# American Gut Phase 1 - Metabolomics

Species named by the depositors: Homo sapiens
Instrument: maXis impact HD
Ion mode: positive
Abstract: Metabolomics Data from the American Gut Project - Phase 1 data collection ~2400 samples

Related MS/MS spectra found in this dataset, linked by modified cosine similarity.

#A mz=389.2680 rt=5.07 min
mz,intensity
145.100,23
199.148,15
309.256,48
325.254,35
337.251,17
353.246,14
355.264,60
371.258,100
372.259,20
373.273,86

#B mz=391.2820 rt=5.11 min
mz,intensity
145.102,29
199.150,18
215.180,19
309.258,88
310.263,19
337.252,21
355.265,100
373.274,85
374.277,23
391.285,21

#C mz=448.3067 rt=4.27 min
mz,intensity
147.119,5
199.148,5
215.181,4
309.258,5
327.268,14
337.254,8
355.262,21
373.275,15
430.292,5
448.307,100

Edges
A to B: +2.014, +H2
A to C: +59.039, +C2H5NO

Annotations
B: [M+H]+ of C24H38O4. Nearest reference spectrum 12-Ketolithocholic acid, CC(CCC(=O)O)C1CCC2C3CCC4CC(O)CCC4(C)C3CC(=O)C12C; the fit is partial, so an isomer is as likely. Compound class: Steroids and steroid derivatives.
A: The ion is C24H37O4+. Likely class: Steroids and steroid derivatives.
C: Best ion formula, uncertain: C26H42NO5+. Likely class: Steroids and steroid derivatives.
